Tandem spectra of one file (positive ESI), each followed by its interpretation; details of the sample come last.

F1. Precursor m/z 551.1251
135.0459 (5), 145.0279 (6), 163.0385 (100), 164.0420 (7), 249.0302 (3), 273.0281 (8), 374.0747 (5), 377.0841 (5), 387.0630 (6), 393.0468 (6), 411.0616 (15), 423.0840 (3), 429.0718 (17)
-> Not annotated. Elutes at 2.2 min.

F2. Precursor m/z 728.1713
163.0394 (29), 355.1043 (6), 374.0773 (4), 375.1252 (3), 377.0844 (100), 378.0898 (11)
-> Unknown. Elutes at 2.2 min.

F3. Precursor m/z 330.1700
105.0326 (4), 123.0431 (5), 137.0590 (44, C8H9O2+ (*Cc1ccc(OC)c(O)c1)), 138.0629 (5), 143.0481 (22, C10H7O+), 149.0586 (13), 151.0750 (4, C9H11O2+), 160.0551 (4), 163.0747 (4, C10H11O2+), 173.1275 (5), 175.0748 (24, C11H11O2+), 176.0769 (3), 177.0782 (10), 192.1020 (100, C11H14NO2+ (*C1c2cc(O)c(OC)cc2CCN1C)), 193.1069 (8), 207.0817 (5), 239.1052 (5), 255.0993 (6), 267.1014 (8, C17H15O3+ loss of C2H9NO), 284.0980 (3), 299.1261 (11, C18H19O4+ loss of CH5N), 330.1694 (17, precursor)
-> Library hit: Reticuline; C19H23NO4; [M+H]+; c12cc(OC)c(O)cc1C(Cc1ccc(OC)c(O)c1)N(C)CC2. Compound class: Isoquinolines and derivatives. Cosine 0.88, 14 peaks. Elutes at 3.4 min.

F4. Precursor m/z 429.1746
203.0545 (22, C8H11O6+), 204.0594 (3), 249.1102 (5, C12H18NaO4+), 267.1200 (44, C12H20NaO5+), 268.1233 (6), 283.0887 (3), 429.1740 (100, precursor)
-> Likely formula C18H30O10 ([M+Na]+, ion C18H30NaO10+). Elutes at 3.9 min.
Chance of each structure for C18H30O10 [M+Na]+: CC(CC=CCC(C)C(CC(=O)O)OC1OC(CO)C(O)C(O)C1O)C(=O)O 0.10 | other 0.90

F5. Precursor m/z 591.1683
107.0498 (1, C7H7O+), 156.0767 (2), 219.0170 (1), 227.1409 (1, C14H20NaO+), 238.0528 (1), 247.0581 (2, C11H12NaO5+), 261.0314 (1), 297.0718 (5, C15H14NaO5+), 304.0682 (3), 313.0339 (1, C16H9O7+), 317.0411 (1), 317.0835 (19, C11H18NaO9+), 318.0850 (4), 326.2072 (1), 333.0517 (2), 349.0583 (3), 443.1158 (1, C17H24NaO12+), 459.1271 (4, C21H24NaO10+), 460.1286 (1), 475.0862 (1, C20H20NaO12+), 591.1678 (100, precursor)
-> Likely formula C26H32O14 ([M+Na]+, ion C26H32NaO14+). Likely class: Flavonoids. Elutes at 4.0 min.
Chance of each structure for C26H32O14 [M+Na]+: O=C(CCc1ccc(O)cc1)c1c(O)cc(O)cc1OC1OC(COC2OCC(O)C(O)C2O)C(O)C(O)C1O 0.07 | Phloretin xylosyl-galactoside, O=C(CCc1ccc(O)cc1)c1c(O)cc(O)cc1OC1OC(CO)C(O)C(O)C1OC1OC(CO)C(O)C1O 0.04 | other 0.89

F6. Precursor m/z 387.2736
178.1198 (15, C9H17NNaO+), 205.1309 (100, C10H18N2NaO+), 206.1337 (11)
-> The ion is C20H36N4NaO2+. Elutes at 4.1 min.

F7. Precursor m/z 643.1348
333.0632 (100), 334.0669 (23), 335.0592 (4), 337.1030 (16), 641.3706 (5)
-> The ion is C24H28N8NaO8S2+. Elutes at 4.4 min.

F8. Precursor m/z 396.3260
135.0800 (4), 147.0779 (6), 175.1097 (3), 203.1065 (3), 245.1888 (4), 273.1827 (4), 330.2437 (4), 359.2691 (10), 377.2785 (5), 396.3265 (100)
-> Not annotated. Elutes at 5.3 min.

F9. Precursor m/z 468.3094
86.0970 (7, C5H12N+), 104.1072 (22, C5H14NO+), 125.0004 (6, C2H6O4P+), 184.0735 (100, C5H15NO4P+), 185.0797 (6), 285.2441 (14, C20H31N+•), 286.2461 (4), 450.2921 (4), 468.3090 (19, precursor)
-> Lipid: LPC 14:0 (C22H46NO7P, [M+H]+). Elutes at 6.4 min.

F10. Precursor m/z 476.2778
81.0706 (5, C6H9+), 93.0711 (8), 95.0848 (4), 98.9851 (4), 107.0865 (4), 119.0853 (3), 121.1028 (5), 133.1001 (5, C10H13+), 135.1176 (4), 147.1167 (3), 161.1325 (4, C12H17+), 173.0190 (5), 184.0714 (5), 243.2108 (3), 261.2195 (4), 304.2635 (22, C20H34NO+), 305.2694 (7), 335.2583 (100, C21H35O3+), 336.2626 (27)
-> Fragments are those of a lysophosphatidylethanolamine. Mass fits LPE 18:3, C23H42NO7P, as [M+H]+. Elutes at 6.5 min.

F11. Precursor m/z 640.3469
122.0609 (8, C7H8NO+), 140.0705 (10, C7H10NO2+), 152.0705 (14, C8H10NO2+), 170.0801 (10), 188.0923 (60, C8H14NO4+), 189.0952 (6), 206.1027 (13, C8H16NO5+), 220.0367 (11, C7H11NO5P+), 294.0747 (8), 337.2736 (100, C21H37O3+), 338.2776 (21), 538.2920 (12, C28H45NO7P+), 539.2974 (4), 556.3046 (36, C28H47NO8P+ loss of CH8O4), 557.3063 (12), 586.3159 (6, C29H49NO9P+ loss of 3 H2O), 604.3237 (6, C29H51NO10P+ loss of 2 H2O), 640.3427 (3, precursor)
-> Likely formula C29H54NO12P ([M+H]+, ion C29H55NO12P+). Likely class: Glycerophospholipids. Elutes at 6.6 min.
Chance of each structure for C29H54NO12P [M+H]+: CCCCCC=CCC=CCCCCCCCC(=O)OCC(O)COP(=O)(O)OCCNCC1(O)OCC(O)C(O)C1O 0.44 | CCCCCC=CCC=CCCCCCCCC(=O)OC(CO)COP(=O)(O)OCCNCC1(O)OCC(O)C(O)C1O 0.27 | Hexosyl LPE 18:2, CCCCCC=CCC=CCCCCCCCC(=O)OC(CO)COP(=O)(O)OCCNC1OC(CO)C(O)C(O)C1O 0.06 | other 0.23

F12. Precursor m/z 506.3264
95.0848 (6, C7H11+), 98.9831 (7), 107.0853 (4), 109.1007 (4), 123.1189 (4), 135.1151 (4), 149.1339 (4), 155.0096 (11, C3H8O5P+), 173.0213 (7, C3H10O6P+), 184.0744 (7), 263.2407 (5), 337.2741 (100, C21H37O3+), 338.2796 (12)
-> The ion is C25H49NO7P+. Likely class: Glycerophospholipids. Elutes at 6.9 min.

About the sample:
Source given for the study: food metagenome
Mass spectrometer: maXis
Preparation in this study: Standard ethanol extraction; C18 reversed-phase UHPLC; Bruker maXis Impact Q-TOF, positive polarity LC-MS/MS.
Extract: ethanol
Material: apple
Method: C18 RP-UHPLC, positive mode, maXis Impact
Project: GFOP - Food - Plate12 fruit vegetable
